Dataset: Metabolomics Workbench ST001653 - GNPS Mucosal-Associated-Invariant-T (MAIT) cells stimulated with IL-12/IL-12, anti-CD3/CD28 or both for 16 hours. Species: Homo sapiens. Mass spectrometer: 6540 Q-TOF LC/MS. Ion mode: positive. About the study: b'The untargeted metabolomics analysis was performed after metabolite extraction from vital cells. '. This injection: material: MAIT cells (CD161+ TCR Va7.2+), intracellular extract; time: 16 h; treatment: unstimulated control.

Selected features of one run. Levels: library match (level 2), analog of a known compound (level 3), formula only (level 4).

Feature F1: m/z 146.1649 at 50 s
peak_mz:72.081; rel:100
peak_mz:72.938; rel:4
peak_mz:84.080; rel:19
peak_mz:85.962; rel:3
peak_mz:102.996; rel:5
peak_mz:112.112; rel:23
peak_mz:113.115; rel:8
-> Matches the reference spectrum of spermidine. Formula C7H19N3, ion [M+H]+, structure NCCCCNCCCN. No standard was run, so an isomer is possible. Class: Organic nitrogen compounds > Organonitrogen compounds.
Peaks: 72.081 C4H10N+ (*CCCCN)

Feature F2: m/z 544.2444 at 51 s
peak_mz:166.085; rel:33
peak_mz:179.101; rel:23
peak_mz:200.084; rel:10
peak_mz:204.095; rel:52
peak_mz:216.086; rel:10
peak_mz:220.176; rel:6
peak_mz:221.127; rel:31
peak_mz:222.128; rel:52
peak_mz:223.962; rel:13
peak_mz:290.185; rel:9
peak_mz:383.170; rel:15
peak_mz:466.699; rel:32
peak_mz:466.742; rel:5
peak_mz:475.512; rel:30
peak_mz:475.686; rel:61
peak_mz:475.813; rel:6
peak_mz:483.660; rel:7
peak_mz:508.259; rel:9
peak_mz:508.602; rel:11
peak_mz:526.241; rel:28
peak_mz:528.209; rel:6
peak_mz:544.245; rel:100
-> No confident match or formula.

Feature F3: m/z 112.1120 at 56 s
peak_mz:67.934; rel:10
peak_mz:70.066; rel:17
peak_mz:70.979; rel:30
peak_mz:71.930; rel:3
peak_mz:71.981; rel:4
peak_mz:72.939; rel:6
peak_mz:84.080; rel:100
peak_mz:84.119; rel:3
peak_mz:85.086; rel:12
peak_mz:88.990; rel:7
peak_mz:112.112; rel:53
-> The ion is C7H14N+. Estimated probability 1.00.
Ranked candidates for C7H14N [M]+: 4-azoniaspiro[3.4]octane, C1CC[N+]2(C1)CCC2 30%; 1-ethyl-1-azoniabicyclo[3.1.0]hexane, CC[N+]12CCCC1C2 5%; not listed 65%
Peaks: 84.080 C5H10N+ (loss of C2H4); 112.112 C7H14N+ (precursor)

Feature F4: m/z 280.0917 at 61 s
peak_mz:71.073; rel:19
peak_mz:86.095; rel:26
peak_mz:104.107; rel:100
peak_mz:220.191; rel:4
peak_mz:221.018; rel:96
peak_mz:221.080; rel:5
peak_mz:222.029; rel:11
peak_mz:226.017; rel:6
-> C8H20NO6P, seen as [M+Na]+; assigned to Glycero-3-phosphocholine, C[N+](C)(C)CCOP(=O)([O-])OCC(O)CO. Likely class: Glycerophospholipids. Estimated probability 0.97.
Ranked candidates for C8H20NO6P [M+Na]+: Glycero-3-phosphocholine, C[N+](C)(C)CCOP(=O)([O-])OCC(O)CO 97%; not listed 3%
Peaks: 86.095 C5H12N+; 104.107 C5H14NO+ choline; 221.018 C5H11NaO6P+ (*CCOP(=O)([O-])OCC(O)CO)

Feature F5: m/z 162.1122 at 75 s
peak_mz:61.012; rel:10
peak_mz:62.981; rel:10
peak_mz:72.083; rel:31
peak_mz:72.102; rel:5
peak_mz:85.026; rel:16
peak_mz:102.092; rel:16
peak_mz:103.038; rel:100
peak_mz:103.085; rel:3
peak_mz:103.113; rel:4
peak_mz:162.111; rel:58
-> The ion is C7H16NO3+. Estimated probability 1.00.
Peaks: 103.038 C4H7O3+ (loss of C3H9N); 162.111 C7H16NO3+ (precursor)

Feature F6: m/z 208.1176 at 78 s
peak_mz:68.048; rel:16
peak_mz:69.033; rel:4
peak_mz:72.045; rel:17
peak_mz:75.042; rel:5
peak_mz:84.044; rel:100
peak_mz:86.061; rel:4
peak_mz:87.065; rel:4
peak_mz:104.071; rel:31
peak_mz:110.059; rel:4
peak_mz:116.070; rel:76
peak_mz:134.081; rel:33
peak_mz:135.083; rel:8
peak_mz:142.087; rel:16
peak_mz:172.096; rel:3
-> The ion is C8H18NO5+. Estimated probability 1.00.
Peaks: 72.045 C3H6NO+; 84.044 C4H6NO+; 104.071 C4H10NO2+; 110.059 C6H8NO+ (loss of C2H10O4); 116.070 C5H10NO2+ (loss of C3H8O3); 134.081 C5H12NO3+ (loss of C3H6O2); 142.087 C7H12NO2+ (loss of CH6O3)

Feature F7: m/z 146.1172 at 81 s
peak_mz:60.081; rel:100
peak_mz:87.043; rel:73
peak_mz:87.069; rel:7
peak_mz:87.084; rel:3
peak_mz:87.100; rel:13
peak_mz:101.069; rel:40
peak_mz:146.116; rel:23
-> The ion is C7H16NO2+. Estimated probability 1.00.
Peaks: 60.081 C3H10N+ (loss of C4H6O2); 87.043 C4H7O2+ (loss of C3H9N); 146.116 C7H16NO2+ (precursor)

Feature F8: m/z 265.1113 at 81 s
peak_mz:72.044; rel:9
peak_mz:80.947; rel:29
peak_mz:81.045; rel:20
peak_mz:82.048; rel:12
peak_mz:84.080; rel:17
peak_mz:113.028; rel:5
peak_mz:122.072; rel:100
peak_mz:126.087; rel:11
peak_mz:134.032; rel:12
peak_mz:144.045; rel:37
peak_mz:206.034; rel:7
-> The ion is C12H17N4OS+. Likely class: Diazines. Estimated probability 1.00.
Peaks: 72.044 C3H6NO+; 81.045 C4H5N2+; 84.080 C5H10N+; 122.072 C6H8N3+

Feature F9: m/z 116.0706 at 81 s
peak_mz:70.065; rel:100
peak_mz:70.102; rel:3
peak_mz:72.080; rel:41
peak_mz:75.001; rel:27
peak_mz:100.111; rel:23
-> The ion is C5H10NO2+. May be an in-source fragment. Estimated probability 1.00.
Peaks: 70.065 C4H8N+ (loss of CH2O2); 72.080 C4H10N+ (loss of CO2)

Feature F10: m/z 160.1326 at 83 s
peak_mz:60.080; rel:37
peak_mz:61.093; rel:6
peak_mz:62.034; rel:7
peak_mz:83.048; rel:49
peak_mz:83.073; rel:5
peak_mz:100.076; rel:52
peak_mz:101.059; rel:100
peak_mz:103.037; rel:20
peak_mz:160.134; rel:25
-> The ion is C8H18NO2+. Estimated probability 1.00.
Peaks: 60.080 C3H10N+; 100.076 C5H10NO+ (loss of C3H8O); 101.059 C5H9O2+ (loss of C3H9N); 160.134 C8H18NO2+ (precursor)

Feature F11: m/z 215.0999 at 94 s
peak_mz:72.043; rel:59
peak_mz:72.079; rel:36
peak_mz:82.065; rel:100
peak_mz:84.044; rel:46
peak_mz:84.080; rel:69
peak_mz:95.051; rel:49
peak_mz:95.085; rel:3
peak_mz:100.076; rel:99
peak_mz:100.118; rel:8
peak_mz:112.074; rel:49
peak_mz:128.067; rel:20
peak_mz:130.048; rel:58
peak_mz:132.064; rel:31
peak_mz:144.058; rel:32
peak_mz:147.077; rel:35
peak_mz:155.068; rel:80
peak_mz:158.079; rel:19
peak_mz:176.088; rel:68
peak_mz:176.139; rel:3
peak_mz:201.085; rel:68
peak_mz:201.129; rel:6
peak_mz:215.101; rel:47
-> C7H16N2NaO4+; most likely C7H16N2O4 as [M+Na]+. No structure assigned. Likely class: Carboxylic acids and derivatives. This ion alone may not settle the call. Estimated probability 0.92.
Peaks: 82.065 C5H8N+; 84.044 C4H6NO+; 100.076 C5H10NO+; 112.074 C4H11NNaO+; 128.067 C4H11NNaO2+ (loss of C3H5NO2); 130.048 C3H9NNaO3+ (loss of C4H7NO); 155.068 C6H12NaO3+ (loss of CH4N2O); 158.079 C5H13NNaO3+ (loss of C2H3NO); 201.085 C6H14N2NaO4+ (loss of CH2); 215.101 C7H16N2NaO4+ (precursor)

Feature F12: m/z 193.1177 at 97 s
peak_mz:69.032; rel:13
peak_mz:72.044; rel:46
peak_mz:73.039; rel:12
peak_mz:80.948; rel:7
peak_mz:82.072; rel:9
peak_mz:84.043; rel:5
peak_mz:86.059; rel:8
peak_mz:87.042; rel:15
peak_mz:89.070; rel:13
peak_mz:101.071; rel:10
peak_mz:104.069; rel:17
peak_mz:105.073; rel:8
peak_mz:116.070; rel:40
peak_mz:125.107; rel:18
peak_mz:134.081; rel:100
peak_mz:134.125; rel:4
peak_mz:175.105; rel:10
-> C7H17N2O4+; most likely C7H16N2O4 as [M+H]+. No structure assigned. Likely class: Carboxylic acids and derivatives. Estimated probability 0.95.
Ranked candidates for C7H16N2O4 [M+H]+: NC(=O)CCNC(CO)(CO)CO 29%; not listed 71%
Peaks: 72.044 C3H6NO+; 73.039 C2H5N2O+; 86.059 C4H8NO+; 89.070 C3H9N2O+; 101.071 C4H9N2O+ (loss of C3H8O3); 116.070 C5H10NO2+ (loss of C2H7NO2); 134.081 C5H12NO3+ (loss of C2H5NO)

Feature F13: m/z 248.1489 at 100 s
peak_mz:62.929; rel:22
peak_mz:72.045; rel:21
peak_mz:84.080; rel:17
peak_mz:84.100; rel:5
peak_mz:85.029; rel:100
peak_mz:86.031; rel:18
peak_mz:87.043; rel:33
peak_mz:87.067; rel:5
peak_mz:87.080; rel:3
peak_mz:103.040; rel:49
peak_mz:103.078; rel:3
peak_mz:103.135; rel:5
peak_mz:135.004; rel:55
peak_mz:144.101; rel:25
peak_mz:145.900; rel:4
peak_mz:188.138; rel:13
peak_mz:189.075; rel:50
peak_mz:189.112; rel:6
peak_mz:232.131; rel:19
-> CAR 4:0;O, C11H21NO5, [M+H]+; acylcarnitine by its class-specific fragments. Only the carbons, unsaturation and extra oxygens of the chain are known.
Peaks: 72.045 C3H6NO+; 84.080 C5H10N+; 85.029 C4H5O2+; 144.101 C7H14NO2+; 189.075 C8H13O5+ (loss of C3H9N); 189.112 C9H17O4+ (loss of C2H5NO)

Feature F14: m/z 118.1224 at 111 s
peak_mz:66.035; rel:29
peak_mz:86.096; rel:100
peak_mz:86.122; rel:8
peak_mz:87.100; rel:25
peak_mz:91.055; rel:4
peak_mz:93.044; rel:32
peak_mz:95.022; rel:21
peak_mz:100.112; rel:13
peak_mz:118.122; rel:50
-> C6H16NO+; most likely C6H15NO as [M+H]+. No structure assigned. Estimated probability 0.96.
Peaks: 86.096 C5H12N+ (loss of CH4O); 100.112 C6H14N+ (loss of H2O); 118.122 C6H16NO+ (precursor)

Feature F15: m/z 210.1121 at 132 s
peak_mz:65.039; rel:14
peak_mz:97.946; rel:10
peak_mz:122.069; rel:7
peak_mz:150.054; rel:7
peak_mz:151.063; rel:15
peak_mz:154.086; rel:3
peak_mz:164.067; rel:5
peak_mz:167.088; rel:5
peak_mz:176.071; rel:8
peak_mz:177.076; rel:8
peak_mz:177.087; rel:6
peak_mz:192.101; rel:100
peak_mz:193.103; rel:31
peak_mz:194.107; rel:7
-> C11H16NO3+; most likely C11H15NO3 as [M+H]+. No structure assigned. Estimated probability 0.95.
Ranked candidates for C11H15NO3 [M+H]+: 3-(butylamino)-4-hydroxybenzoic acid, CCCCNc1cc(C(=O)O)ccc1O 14%; not listed 86%
Peaks: 65.039 C5H5+; 151.063 C8H9NO2+•; 176.071 C10H10NO2+ (loss of CH6O); 192.101 C11H14NO2+ (loss of H2O)

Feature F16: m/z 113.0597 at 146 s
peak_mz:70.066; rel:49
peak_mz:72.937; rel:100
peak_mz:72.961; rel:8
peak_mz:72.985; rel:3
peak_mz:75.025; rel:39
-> No confident match or formula.

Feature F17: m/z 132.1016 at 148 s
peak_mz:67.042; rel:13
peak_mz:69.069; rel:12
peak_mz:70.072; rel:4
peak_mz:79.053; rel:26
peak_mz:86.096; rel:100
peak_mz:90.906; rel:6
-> C6H14NO2+; most likely C6H13NO2 as [M+H]+. No structure assigned. Likely class: Carboxylic acids and derivatives. Estimated probability 0.99.
Ranked candidates for C6H13NO2 [M+H]+: Leucine, CC(C)CC(N)C(=O)O 34%; Isoleucine, CCC(C)C(N)C(=O)O 7%; Norleucine, CCCCC(N)C(=O)O 5%; not listed 54%
Peaks: 69.069 C5H9+ (loss of CH5NO2); 86.096 C5H12N+ (loss of CH2O2)

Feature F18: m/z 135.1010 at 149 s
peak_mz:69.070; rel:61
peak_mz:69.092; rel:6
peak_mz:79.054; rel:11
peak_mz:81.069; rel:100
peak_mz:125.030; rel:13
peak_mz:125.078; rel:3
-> C6H15O3+; most likely C6H14O3 as [M+H]+. No structure assigned. Estimated probability 0.94.
Ranked candidates for C6H14O3 [M+H]+: Trimethylolpropane, CCC(CO)(CO)CO 27%; 1,2,6-Hexanetriol, OCCCCC(O)CO 13%; not listed 60%
Peaks: 69.070 C5H9+ (loss of CH6O3); 81.069 C6H9+ (loss of 3 H2O)

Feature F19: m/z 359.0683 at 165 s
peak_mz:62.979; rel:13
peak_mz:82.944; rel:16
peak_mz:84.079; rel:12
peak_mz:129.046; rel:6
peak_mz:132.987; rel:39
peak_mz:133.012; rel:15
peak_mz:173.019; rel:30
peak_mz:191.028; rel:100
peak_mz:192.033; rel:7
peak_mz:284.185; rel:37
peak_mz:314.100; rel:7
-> No confident match or formula.

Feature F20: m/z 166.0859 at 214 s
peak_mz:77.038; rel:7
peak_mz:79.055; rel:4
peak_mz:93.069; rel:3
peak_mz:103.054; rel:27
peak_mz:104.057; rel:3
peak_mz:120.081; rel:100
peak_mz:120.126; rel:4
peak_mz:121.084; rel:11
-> Level 2: Phenylalanine | C9H11NO2 | [M+H]+ | NC(Cc1ccccc1)C(=O)O A positional isomer or stereoisomer could give the same spectrum. Compound class: Carboxylic acids and derivatives.
Peaks: 77.038 C6H5+ (loss of C3H7NO2); 79.055 C6H7+ (loss of C3H5NO2); 93.069 C7H9+ (loss of C2H3NO2); 103.054 C8H7+ (loss of CH5NO2); 120.081 C8H10N+ (loss of CH2O2)

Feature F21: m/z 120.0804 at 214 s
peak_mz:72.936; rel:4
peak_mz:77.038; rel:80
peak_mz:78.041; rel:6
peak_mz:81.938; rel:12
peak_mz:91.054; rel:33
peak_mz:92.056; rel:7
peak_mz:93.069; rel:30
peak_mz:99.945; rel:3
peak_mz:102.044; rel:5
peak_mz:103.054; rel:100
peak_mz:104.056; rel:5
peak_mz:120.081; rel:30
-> The ion is C8H10N+. May be an in-source fragment. Estimated probability 0.92.
Peaks: 77.038 C6H5+ (loss of C2H5N); 91.054 C7H7+ (loss of CH3N); 93.069 C7H9+ (loss of HCN); 103.054 C8H7+ (loss of NH3); 120.081 C8H10N+ (precursor)

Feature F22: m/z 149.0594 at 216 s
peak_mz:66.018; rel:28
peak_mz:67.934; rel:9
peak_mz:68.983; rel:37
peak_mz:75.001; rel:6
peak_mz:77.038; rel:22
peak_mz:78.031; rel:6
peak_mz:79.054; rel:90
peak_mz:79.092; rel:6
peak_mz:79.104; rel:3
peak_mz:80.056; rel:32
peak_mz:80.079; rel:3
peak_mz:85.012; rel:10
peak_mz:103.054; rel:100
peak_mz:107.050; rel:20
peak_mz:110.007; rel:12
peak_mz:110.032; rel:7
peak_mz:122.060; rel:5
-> C9H9O2+; most likely C9H8O2 as [M+H]+. No structure assigned. Estimated probability 0.91.
Peaks: 77.038 C6H5+ (loss of C3H4O2); 79.054 C6H7+ (loss of C3H2O2); 103.054 C8H7+ (loss of CH2O2); 107.050 C7H7O+ (loss of C2H2O)

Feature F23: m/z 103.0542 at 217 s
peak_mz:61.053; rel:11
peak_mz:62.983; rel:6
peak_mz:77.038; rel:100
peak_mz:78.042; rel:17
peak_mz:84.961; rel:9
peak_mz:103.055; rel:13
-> The ion is C8H7+. Estimated probability 0.98.
Peaks: 77.038 C6H5+ (loss of C2H2); 103.055 C8H7+ (precursor)

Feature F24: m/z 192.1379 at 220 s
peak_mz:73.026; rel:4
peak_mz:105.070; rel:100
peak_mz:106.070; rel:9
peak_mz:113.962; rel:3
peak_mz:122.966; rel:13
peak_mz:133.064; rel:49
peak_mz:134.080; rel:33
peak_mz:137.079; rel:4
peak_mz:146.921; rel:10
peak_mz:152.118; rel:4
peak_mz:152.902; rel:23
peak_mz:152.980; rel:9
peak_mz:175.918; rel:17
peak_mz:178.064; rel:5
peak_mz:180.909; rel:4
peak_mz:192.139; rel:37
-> The ion is C12H18NO+. Estimated probability 0.96.
Peaks: 105.070 C8H9+ (loss of C4H9NO); 133.064 C9H9O+ (loss of C3H9N); 192.139 C12H18NO+ (precursor)

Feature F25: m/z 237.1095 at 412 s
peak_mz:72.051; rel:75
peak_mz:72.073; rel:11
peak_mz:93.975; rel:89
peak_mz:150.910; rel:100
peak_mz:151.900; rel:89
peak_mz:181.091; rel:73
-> Not annotated.
